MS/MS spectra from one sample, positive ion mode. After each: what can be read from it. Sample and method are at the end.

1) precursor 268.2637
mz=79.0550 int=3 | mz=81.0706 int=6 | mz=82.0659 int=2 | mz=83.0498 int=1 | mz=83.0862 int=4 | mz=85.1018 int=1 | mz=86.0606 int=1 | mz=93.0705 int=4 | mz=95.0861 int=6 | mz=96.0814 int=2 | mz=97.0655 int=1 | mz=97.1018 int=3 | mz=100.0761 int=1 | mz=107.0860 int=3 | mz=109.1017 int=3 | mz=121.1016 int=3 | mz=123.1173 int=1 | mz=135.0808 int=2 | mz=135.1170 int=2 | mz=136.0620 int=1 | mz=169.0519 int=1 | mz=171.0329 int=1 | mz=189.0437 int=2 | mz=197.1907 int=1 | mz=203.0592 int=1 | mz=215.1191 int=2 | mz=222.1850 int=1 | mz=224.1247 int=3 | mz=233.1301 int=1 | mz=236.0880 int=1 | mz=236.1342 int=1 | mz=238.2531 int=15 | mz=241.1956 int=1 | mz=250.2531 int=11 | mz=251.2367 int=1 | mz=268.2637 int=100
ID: Ion formula C17H34NO+; adduct and structure open. Estimated probability 1.00. Eluted at 8.3 min.
Peaks: 79.0550 = C6H7+; 81.0706 = C6H9+; 82.0659 = C5H8N+; 83.0498 = C5H7O+; 83.0862 = C6H11+; 85.1018 = C6H13+; 86.0606 = C4H8NO+; 93.0705 = C7H9+; 95.0861 = C7H11+; 96.0814 = C6H10N+; 97.0655 = C6H9O+; 97.1018 = C7H13+; 100.0761 = C5H10NO+; 107.0860 = C8H11+; 109.1017 = C8H13+; 121.1016 = C9H13+; 123.1173 = C9H15+; 135.1170 = C10H15+; 197.1907 = C13H25O+ (C4H9N lost); 238.2531 = C16H32N+ (CH2O lost); 250.2531 = C17H32N+ (H2O lost); 251.2367 = C17H31O+ (NH3 lost); 268.2637 = precursor

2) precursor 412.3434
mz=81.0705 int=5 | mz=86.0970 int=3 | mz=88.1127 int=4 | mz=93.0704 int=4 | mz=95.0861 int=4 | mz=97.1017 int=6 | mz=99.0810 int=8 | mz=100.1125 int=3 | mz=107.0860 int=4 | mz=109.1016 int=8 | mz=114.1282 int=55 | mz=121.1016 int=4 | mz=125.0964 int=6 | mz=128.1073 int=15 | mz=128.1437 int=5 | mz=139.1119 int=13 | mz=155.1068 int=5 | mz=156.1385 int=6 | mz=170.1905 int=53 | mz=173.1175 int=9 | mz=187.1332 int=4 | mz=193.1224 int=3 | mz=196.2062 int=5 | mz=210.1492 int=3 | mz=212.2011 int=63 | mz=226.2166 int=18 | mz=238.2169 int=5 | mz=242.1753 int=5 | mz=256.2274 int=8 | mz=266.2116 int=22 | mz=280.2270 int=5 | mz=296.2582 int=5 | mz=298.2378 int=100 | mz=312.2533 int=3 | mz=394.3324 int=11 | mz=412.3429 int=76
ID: The ion is best explained as C24H46NO4+. Eluted at 8.4 min.
Peaks: 81.0705 = C6H9+; 93.0704 = C7H9+; 95.0861 = C7H11+; 97.1017 = C7H13+; 99.0810 = C6H11O+; 107.0860 = C8H11+; 109.1016 = C8H13+; 114.1282 = C7H16N+; 125.0964 = C8H13O+; 128.1073 = C7H14NO+; 128.1437 = C8H18N+; 139.1119 = C9H15O+; 155.1068 = C9H15O2+; 156.1385 = C9H18NO+; 170.1905 = C11H24N+; 173.1175 = C9H17O3+; 187.1332 = C10H19O3+; 196.2062 = C13H26N+; 212.2011 = C13H26NO+; 226.2166 = C14H28NO+; 238.2169 = C15H28NO+; 242.1753 = C13H24NO3+; 256.2274 = C15H30NO2+; 266.2116 = C16H28NO2+; 280.2270 = C17H30NO2+; 296.2582 = C18H34NO2+; 298.2378 = C17H32NO3+; 394.3324 = C24H44NO3+ (H2O lost); 412.3429 = precursor

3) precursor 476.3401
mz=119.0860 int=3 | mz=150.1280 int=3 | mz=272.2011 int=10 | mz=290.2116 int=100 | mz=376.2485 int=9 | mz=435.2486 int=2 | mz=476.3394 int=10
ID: Not annotated. Eluted at 8.3 min.

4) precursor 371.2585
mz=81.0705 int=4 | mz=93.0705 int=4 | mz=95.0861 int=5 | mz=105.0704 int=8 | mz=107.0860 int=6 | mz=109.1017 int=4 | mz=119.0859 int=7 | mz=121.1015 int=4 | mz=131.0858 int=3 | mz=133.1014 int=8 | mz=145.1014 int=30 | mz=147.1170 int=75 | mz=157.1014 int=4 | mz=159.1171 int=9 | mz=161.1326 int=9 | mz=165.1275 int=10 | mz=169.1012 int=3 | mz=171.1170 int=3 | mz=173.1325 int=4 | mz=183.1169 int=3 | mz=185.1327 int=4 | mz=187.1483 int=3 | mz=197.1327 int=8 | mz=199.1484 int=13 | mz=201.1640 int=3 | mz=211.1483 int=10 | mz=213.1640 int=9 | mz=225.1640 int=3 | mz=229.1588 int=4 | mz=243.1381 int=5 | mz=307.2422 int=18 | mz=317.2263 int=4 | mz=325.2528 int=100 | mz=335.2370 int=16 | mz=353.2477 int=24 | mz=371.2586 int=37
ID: Ion formula C24H35O3+; adduct and structure open. Estimated probability 1.00. Eluted at 8.2 min.
Peaks: 95.0861 = C7H11+; 105.0704 = C8H9+; 107.0860 = C8H11+; 119.0859 = C9H11+; 133.1014 = C10H13+; 145.1014 = C11H13+; 147.1170 = C11H15+; 157.1014 = C12H13+; 159.1171 = C12H15+; 161.1326 = C12H17+; 165.1275 = C11H17O+; 185.1327 = C14H17+; 197.1327 = C15H17+; 199.1484 = C15H19+; 211.1483 = C16H19+; 213.1640 = C16H21+; 243.1381 = C16H19O2+; 307.2422 = C23H31+ (CH2O2 + H2O lost); 325.2528 = C23H33O+ (CH2O2 lost); 335.2370 = C24H31O+ (2 H2O lost); 353.2477 = C24H33O2+ (H2O lost); 371.2586 = precursor

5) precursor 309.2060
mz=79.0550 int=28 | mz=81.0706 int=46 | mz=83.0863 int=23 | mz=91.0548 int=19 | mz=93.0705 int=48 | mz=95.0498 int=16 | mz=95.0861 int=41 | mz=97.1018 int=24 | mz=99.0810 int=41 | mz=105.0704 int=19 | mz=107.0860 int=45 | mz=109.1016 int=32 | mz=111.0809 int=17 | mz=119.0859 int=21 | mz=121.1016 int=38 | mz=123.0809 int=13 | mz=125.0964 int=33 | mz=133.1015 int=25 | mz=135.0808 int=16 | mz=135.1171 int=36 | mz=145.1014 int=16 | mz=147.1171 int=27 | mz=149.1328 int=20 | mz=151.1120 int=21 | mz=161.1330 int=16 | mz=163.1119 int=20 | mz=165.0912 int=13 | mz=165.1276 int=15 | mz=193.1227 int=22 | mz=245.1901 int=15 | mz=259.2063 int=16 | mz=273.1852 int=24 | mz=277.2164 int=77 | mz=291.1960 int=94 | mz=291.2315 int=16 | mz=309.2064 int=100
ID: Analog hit: FA 18:2;O3 | [M+H-2H2O]+ | delta +15.9949 | +O. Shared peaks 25, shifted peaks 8. Ion formula C18H29O4+. The formula is firmer than the structure. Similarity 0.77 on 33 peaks. Eluted at 8.4 min.
Peaks: 79.0550 = C6H7+; 81.0706 = C6H9+; 83.0863 = C6H11+; 91.0548 = C7H7+; 93.0705 = C7H9+; 95.0498 = C6H7O+; 95.0861 = C7H11+; 97.1018 = C7H13+; 99.0810 = C6H11O+; 105.0704 = C8H9+; 107.0860 = C8H11+; 109.1016 = C8H13+; 111.0809 = C7H11O+; 119.0859 = C9H11+; 121.1016 = C9H13+; 123.0809 = C8H11O+; 125.0964 = C8H13O+; 133.1015 = C10H13+; 135.0808 = C9H11O+; 135.1171 = C10H15+; 145.1014 = C11H13+; 147.1171 = C11H15+; 149.1328 = C11H17+; 151.1120 = C10H15O+; 161.1330 = C12H17+; 163.1119 = C11H15O+; 165.0912 = C10H13O2+; 165.1276 = C11H17O+; 245.1901 = C17H25O+ (CH2O2 + H2O lost); 273.1852 = C18H25O2+ (2 H2O lost); 291.1960 = C18H27O3+ (H2O lost); 309.2064 = precursor

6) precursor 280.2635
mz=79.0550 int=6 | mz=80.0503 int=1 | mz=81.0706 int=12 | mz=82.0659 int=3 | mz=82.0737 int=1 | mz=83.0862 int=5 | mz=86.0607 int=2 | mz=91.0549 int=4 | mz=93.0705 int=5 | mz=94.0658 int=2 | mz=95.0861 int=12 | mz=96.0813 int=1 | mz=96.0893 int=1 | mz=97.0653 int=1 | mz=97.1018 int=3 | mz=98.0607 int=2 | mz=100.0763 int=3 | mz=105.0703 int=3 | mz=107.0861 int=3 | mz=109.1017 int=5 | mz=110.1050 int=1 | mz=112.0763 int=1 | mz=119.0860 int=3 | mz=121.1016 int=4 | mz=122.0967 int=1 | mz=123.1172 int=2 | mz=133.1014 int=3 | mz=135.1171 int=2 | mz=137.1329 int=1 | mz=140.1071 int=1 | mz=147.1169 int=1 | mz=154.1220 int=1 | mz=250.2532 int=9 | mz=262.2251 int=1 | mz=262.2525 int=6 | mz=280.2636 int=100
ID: Ion formula C18H34NO+; adduct and structure open. Estimated probability 0.98. Eluted at 8.4 min.
Peaks: 79.0550 = C6H7+; 80.0503 = C5H6N+; 81.0706 = C6H9+; 82.0659 = C5H8N+; 83.0862 = C6H11+; 86.0607 = C4H8NO+; 91.0549 = C7H7+; 93.0705 = C7H9+; 94.0658 = C6H8N+; 95.0861 = C7H11+; 96.0813 = C6H10N+; 97.0653 = C6H9O+; 97.1018 = C7H13+; 98.0607 = C5H8NO+; 100.0763 = C5H10NO+; 105.0703 = C8H9+; 107.0861 = C8H11+; 109.1017 = C8H13+; 112.0763 = C6H10NO+; 119.0860 = C9H11+; 121.1016 = C9H13+; 122.0967 = C8H12N+; 123.1172 = C9H15+; 133.1014 = C10H13+; 135.1171 = C10H15+; 137.1329 = C10H17+; 140.1071 = C8H14NO+; 147.1169 = C11H15+; 250.2532 = C17H32N+ (CH2O lost); 262.2525 = C18H32N+ (H2O lost); 280.2636 = precursor

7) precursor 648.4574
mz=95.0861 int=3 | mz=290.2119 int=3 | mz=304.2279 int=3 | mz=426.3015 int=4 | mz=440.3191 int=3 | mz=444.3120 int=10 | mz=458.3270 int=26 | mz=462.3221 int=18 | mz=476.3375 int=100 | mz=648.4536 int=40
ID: No annotation. Eluted at 8.5 min.

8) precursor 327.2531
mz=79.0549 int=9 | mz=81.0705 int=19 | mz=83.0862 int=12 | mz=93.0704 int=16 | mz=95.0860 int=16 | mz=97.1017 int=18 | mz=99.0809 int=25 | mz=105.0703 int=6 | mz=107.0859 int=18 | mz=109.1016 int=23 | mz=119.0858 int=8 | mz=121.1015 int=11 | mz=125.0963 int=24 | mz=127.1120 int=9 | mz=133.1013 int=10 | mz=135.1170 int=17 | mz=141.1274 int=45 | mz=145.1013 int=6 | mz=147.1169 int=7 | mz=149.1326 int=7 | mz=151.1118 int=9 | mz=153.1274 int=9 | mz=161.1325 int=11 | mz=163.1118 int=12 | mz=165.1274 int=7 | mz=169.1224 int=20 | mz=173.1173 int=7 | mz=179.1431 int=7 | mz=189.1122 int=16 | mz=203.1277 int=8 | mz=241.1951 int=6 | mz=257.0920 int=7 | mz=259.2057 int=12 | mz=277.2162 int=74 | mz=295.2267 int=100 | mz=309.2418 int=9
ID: Ion formula C19H35O4+; adduct and structure open. Likely class: Fatty Acyls. Estimated probability 1.00. Eluted at 8.3 min.
Peaks: 79.0549 = C6H7+; 81.0705 = C6H9+; 83.0862 = C6H11+; 93.0704 = C7H9+; 95.0860 = C7H11+; 97.1017 = C7H13+; 99.0809 = C6H11O+; 105.0703 = C8H9+; 107.0859 = C8H11+; 109.1016 = C8H13+; 119.0858 = C9H11+; 121.1015 = C9H13+; 125.0963 = C8H13O+; 127.1120 = C8H15O+; 133.1013 = C10H13+; 135.1170 = C10H15+; 141.1274 = C9H17O+; 145.1013 = C11H13+; 147.1169 = C11H15+; 149.1326 = C11H17+; 151.1118 = C10H15O+; 153.1274 = C10H17O+; 161.1325 = C12H17+; 163.1118 = C11H15O+; 165.1274 = C11H17O+; 169.1224 = C10H17O2+; 173.1173 = C9H17O3+; 179.1431 = C12H19O+; 189.1122 = C9H17O4+; 203.1277 = C10H19O4+; 241.1951 = C18H25+ (CH10O4 lost); 259.2057 = C18H27O+ (CH8O3 lost); 277.2162 = C18H29O2+ (CH6O2 lost); 295.2267 = C18H31O3+ (CH4O lost)

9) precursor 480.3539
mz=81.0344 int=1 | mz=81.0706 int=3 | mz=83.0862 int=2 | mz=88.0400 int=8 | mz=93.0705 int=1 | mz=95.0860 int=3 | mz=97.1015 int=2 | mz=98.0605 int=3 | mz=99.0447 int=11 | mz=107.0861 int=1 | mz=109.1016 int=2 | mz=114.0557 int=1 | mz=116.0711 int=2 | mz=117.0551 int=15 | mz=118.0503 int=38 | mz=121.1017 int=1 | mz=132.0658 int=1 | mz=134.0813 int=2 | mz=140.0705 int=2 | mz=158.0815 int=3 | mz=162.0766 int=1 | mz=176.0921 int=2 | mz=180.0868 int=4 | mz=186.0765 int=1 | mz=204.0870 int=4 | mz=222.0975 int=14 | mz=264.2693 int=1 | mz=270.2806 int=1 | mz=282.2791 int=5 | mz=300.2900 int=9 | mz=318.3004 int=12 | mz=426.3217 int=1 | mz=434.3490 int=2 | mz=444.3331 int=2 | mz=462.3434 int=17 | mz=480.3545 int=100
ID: Ion formula probably C24H50NO8+. Estimated probability 0.50. Eluted at 8.4 min.
Peaks: 81.0706 = C6H9+; 83.0862 = C6H11+; 88.0400 = C3H6NO2+; 95.0860 = C7H11+; 97.1015 = C7H13+; 98.0605 = C5H8NO+; 99.0447 = C5H7O2+; 109.1016 = C8H13+; 116.0711 = C5H10NO2+; 117.0551 = C5H9O3+; 118.0503 = C4H8NO3+; 134.0813 = C5H12NO3+; 140.0705 = C7H10NO2+; 158.0815 = C7H12NO3+; 176.0921 = C7H14NO4+; 180.0868 = C6H14NO5+; 204.0870 = C8H14NO5+; 222.0975 = C8H16NO6+; 282.2791 = C18H36NO+; 300.2900 = C18H38NO2+; 318.3004 = C18H40NO3+; 434.3490 = C23H48NO6+ (CH2O2 lost); 444.3331 = C24H46NO6+ (2 H2O lost); 462.3434 = C24H48NO7+ (H2O lost); 480.3545 = precursor

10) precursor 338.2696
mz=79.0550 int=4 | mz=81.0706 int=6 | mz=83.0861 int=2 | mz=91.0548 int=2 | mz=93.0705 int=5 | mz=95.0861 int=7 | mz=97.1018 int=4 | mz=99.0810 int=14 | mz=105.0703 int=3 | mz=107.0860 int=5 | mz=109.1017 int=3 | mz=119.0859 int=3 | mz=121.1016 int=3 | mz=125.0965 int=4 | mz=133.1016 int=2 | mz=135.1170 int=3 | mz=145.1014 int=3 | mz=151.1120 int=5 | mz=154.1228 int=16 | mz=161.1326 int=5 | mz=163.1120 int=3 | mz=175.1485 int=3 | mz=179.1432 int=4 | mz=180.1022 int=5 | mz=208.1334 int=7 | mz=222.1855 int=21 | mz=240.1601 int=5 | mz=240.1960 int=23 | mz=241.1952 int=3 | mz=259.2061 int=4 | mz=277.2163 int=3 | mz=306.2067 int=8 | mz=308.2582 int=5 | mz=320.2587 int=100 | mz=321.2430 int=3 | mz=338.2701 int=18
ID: Ion formula C20H36NO3+; adduct and structure open. Estimated probability 0.99. Eluted at 8.5 min.
Peaks: 81.0706 = C6H9+; 93.0705 = C7H9+; 95.0861 = C7H11+; 99.0810 = C6H11O+; 107.0860 = C8H11+; 125.0965 = C8H13O+; 151.1120 = C10H15O+; 154.1228 = C9H16NO+; 161.1326 = C12H17+; 179.1432 = C12H19O+; 180.1022 = C10H14NO2+; 208.1334 = C12H18NO2+; 222.1855 = C14H24NO+; 240.1601 = C13H22NO3+ (C7H14 lost); 240.1960 = C14H26NO2+ (C6H10O lost); 259.2061 = C18H27O+ (C2H9NO2 lost); 308.2582 = C19H34NO2+ (CH2O lost); 320.2587 = C20H34NO2+ (H2O lost); 338.2701 = precursor

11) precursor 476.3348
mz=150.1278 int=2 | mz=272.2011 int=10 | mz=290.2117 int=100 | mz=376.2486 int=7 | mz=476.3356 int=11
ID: Unassigned. Eluted at 8.4 min.

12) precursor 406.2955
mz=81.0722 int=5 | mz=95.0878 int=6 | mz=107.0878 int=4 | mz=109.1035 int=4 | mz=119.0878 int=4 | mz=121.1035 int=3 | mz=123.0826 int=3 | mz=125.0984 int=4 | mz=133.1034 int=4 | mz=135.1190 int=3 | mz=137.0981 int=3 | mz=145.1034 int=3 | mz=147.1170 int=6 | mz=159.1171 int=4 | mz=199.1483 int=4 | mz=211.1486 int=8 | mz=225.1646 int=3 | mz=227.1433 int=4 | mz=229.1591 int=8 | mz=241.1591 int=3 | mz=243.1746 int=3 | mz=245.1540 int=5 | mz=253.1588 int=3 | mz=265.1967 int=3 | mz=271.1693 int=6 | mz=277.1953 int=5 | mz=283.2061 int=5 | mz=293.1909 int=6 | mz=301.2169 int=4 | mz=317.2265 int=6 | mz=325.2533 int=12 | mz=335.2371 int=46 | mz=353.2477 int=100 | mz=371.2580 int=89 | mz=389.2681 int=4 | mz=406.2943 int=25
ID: Ion formula C24H40NO4+; adduct and structure open. Estimated probability 1.00. Eluted at 8.4 min.
Peaks: 147.1170 = C11H15+; 211.1486 = C16H19+; 229.1591 = C16H21O+; 245.1540 = C16H21O2+; 277.1953 = C21H25+; 293.1909 = C21H25O+; 317.2265 = C24H29+ (H11NO4 lost); 325.2533 = C23H33O+ (CH7NO3 lost); 335.2371 = C24H31O+ (H9NO3 lost); 353.2477 = C24H33O2+ (2 H2O + NH3 lost); 371.2580 = C24H35O3+ (H2O + NH3 lost); 406.2943 = precursor

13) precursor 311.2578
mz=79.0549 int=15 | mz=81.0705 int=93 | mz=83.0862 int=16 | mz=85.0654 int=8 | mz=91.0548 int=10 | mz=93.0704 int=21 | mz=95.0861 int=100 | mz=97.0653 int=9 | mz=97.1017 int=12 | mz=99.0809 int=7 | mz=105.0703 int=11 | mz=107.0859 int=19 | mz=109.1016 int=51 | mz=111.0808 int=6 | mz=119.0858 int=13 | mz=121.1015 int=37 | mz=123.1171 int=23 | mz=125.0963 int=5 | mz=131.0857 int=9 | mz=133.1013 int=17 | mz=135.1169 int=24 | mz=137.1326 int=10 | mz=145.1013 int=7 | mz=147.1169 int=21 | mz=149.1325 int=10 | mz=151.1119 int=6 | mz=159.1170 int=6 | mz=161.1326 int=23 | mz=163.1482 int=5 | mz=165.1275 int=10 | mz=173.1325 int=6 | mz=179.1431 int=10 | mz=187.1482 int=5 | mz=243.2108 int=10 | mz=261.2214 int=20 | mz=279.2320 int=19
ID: Ion formula C19H35O3+; adduct and structure open. Estimated probability 1.00. Eluted at 8.4 min.
Peaks: 79.0549 = C6H7+; 81.0705 = C6H9+; 83.0862 = C6H11+; 85.0654 = C5H9O+; 91.0548 = C7H7+; 93.0704 = C7H9+; 95.0861 = C7H11+; 97.0653 = C6H9O+; 97.1017 = C7H13+; 99.0809 = C6H11O+; 105.0703 = C8H9+; 107.0859 = C8H11+; 109.1016 = C8H13+; 111.0808 = C7H11O+; 119.0858 = C9H11+; 121.1015 = C9H13+; 123.1171 = C9H15+; 125.0963 = C8H13O+; 131.0857 = C10H11+; 133.1013 = C10H13+; 135.1169 = C10H15+; 137.1326 = C10H17+; 145.1013 = C11H13+; 147.1169 = C11H15+; 149.1325 = C11H17+; 151.1119 = C10H15O+; 159.1170 = C12H15+; 161.1326 = C12H17+; 163.1482 = C12H19+; 165.1275 = C11H17O+; 179.1431 = C12H19O+; 243.2108 = C18H27+ (CH8O3 lost); 261.2214 = C18H29O+ (CH6O2 lost); 279.2320 = C18H31O2+ (CH4O lost)

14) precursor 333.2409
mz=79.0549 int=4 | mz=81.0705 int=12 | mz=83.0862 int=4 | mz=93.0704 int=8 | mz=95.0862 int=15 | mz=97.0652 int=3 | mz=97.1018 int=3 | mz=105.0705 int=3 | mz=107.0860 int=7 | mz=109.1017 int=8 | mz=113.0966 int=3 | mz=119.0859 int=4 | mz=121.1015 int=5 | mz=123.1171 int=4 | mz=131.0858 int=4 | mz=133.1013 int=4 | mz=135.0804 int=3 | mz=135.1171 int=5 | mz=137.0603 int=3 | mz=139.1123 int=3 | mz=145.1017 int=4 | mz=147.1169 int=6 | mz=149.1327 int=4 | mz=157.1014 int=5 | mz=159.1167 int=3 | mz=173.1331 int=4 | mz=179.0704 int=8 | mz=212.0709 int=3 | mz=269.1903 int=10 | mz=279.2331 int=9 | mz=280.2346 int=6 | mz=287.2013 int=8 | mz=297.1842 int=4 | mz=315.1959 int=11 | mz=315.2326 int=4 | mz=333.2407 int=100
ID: Ion formula C19H34NaO3+; adduct and structure open. This ion alone may not settle the call. Estimated probability 0.98. Eluted at 8.4 min.
Peaks: 79.0549 = C6H7+; 81.0705 = C6H9+; 83.0862 = C6H11+; 93.0704 = C7H9+; 95.0862 = C7H11+; 97.0652 = C6H9O+; 97.1018 = C7H13+; 105.0705 = C8H9+; 107.0860 = C8H11+; 109.1017 = C8H13+; 113.0966 = C7H13O+; 119.0859 = C9H11+; 121.1015 = C9H13+; 123.1171 = C9H15+; 131.0858 = C10H11+; 133.1013 = C10H13+; 135.0804 = C9H11O+; 135.1171 = C10H15+; 137.0603 = C8H9O2+; 139.1123 = C9H15O+; 145.1017 = C11H13+; 147.1169 = C11H15+; 149.1327 = C11H17+; 157.1014 = C12H13+; 159.1167 = C12H15+; 173.1331 = C13H17+; 279.2331 = C18H31O2+ (CH3NaO lost); 333.2407 = precursor

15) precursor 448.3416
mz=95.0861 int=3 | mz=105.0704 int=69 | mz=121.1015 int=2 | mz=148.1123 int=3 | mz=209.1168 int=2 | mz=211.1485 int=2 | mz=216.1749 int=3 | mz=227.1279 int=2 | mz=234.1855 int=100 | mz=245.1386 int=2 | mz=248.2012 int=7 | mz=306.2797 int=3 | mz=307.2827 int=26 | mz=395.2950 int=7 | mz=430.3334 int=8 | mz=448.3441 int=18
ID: Precursor ion composition C27H46NO4+; no structure assigned. Eluted at 8.5 min.
Peaks: 105.0704 = C8H9+; 234.1855 = C15H24NO+; 248.2012 = C16H26NO+; 395.2950 = C27H39O2+ (2 H2O + NH3 lost); 430.3334 = C27H44NO3+ (H2O lost); 448.3441 = precursor

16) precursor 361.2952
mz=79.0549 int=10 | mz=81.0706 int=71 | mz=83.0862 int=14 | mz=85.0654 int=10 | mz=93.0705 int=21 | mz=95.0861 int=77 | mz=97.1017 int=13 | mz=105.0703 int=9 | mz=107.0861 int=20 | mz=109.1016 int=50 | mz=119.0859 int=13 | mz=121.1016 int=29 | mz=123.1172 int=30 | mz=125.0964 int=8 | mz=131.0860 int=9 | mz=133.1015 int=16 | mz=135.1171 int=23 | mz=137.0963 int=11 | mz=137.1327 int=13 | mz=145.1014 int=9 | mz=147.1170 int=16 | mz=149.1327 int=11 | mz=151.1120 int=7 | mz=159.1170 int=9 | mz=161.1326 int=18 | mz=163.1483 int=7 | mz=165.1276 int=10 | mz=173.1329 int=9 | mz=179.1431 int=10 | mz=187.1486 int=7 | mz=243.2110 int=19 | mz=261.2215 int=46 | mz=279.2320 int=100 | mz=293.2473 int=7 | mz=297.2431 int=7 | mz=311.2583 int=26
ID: Ion C20H41O5+, likely [M+H]+ of C20H40O5; structure open. Estimated probability 0.99. Eluted at 8.5 min.
Peaks: 79.0549 = C6H7+; 81.0706 = C6H9+; 83.0862 = C6H11+; 85.0654 = C5H9O+; 93.0705 = C7H9+; 95.0861 = C7H11+; 97.1017 = C7H13+; 105.0703 = C8H9+; 107.0861 = C8H11+; 109.1016 = C8H13+; 119.0859 = C9H11+; 121.1016 = C9H13+; 123.1172 = C9H15+; 125.0964 = C8H13O+; 131.0860 = C10H11+; 133.1015 = C10H13+; 135.1171 = C10H15+; 137.0963 = C9H13O+; 137.1327 = C10H17+; 145.1014 = C11H13+; 147.1170 = C11H15+; 149.1327 = C11H17+; 151.1120 = C10H15O+; 159.1170 = C12H15+; 161.1326 = C12H17+; 163.1483 = C12H19+; 165.1276 = C11H17O+; 173.1329 = C13H17+; 179.1431 = C12H19O+; 187.1486 = C14H19+; 243.2110 = C18H27+; 261.2215 = C18H29O+; 279.2320 = C18H31O2+ (C2H10O3 lost); 293.2473 = C19H33O2+ (CH8O3 lost); 297.2431 = C18H33O3+ (C2H8O2 lost); 311.2583 = C19H35O3+ (CH6O2 lost)

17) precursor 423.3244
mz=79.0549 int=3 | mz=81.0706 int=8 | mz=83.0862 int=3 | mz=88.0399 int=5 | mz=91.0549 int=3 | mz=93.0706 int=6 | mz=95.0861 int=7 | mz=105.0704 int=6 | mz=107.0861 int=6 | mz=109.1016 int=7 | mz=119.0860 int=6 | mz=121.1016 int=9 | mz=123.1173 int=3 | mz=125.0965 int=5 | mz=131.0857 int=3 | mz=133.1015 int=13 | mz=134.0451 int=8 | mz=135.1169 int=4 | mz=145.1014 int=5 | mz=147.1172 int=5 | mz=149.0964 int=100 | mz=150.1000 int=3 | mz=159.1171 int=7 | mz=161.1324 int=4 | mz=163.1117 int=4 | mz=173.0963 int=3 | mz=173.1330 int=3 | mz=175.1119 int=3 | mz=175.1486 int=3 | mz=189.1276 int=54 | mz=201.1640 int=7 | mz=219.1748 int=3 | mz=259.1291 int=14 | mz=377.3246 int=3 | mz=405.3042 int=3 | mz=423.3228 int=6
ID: Ion formula C29H43O2+; adduct and structure open. Estimated probability 0.99. Eluted at 8.2 min.
Peaks: 81.0706 = C6H9+; 93.0706 = C7H9+; 95.0861 = C7H11+; 105.0704 = C8H9+; 107.0861 = C8H11+; 109.1016 = C8H13+; 119.0860 = C9H11+; 121.1016 = C9H13+; 125.0965 = C8H13O+; 133.1015 = C10H13+; 135.1169 = C10H15+; 145.1014 = C11H13+; 147.1172 = C11H15+; 149.0964 = C10H13O+; 159.1171 = C12H15+; 189.1276 = C13H17O+; 201.1640 = C15H21+; 423.3228 = precursor

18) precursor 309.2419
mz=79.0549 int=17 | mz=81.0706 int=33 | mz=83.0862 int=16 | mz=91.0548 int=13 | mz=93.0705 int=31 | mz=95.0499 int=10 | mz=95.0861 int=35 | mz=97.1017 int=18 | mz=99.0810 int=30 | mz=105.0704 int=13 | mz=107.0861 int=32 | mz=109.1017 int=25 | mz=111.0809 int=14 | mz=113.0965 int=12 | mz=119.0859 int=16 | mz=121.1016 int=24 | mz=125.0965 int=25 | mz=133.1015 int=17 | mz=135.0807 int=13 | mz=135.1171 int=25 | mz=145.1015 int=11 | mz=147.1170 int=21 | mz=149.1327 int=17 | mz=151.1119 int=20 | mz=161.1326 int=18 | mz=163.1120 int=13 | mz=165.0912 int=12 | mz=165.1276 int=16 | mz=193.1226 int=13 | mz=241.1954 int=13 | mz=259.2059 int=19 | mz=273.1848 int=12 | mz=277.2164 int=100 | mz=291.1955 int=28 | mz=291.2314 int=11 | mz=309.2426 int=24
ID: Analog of FA 18:3;O; mass difference +14.0157, +CH2. (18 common, 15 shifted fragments) Formula C19H32O3, [M+H]+. Treat the relationship as a lead only. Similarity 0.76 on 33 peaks. Eluted at 8.4 min.
Peaks: 79.0549 = C6H7+; 81.0706 = C6H9+; 83.0862 = C6H11+; 91.0548 = C7H7+; 93.0705 = C7H9+; 95.0499 = C6H7O+; 95.0861 = C7H11+; 97.1017 = C7H13+; 99.0810 = C6H11O+; 105.0704 = C8H9+; 107.0861 = C8H11+; 109.1017 = C8H13+; 111.0809 = C7H11O+; 113.0965 = C7H13O+; 119.0859 = C9H11+; 121.1016 = C9H13+; 125.0965 = C8H13O+; 133.1015 = C10H13+; 135.1171 = C10H15+; 145.1015 = C11H13+; 147.1170 = C11H15+; 149.1327 = C11H17+; 151.1119 = C10H15O+; 161.1326 = C12H17+; 163.1120 = C11H15O+; 165.1276 = C11H17O+; 277.2164 = C18H29O2+ (CH4O lost); 291.2314 = C19H31O2+ (H2O lost); 309.2426 = precursor

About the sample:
Organism or sample type: Mus musculus
Acquired on: Q Exactive
Preparation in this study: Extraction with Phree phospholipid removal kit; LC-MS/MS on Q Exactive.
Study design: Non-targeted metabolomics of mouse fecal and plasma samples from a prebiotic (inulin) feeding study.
Extract: Phree phospholipid removal kit
Treatment: inulin prebiotic
Material: feces
Data set: Plasma and Fecal Samples
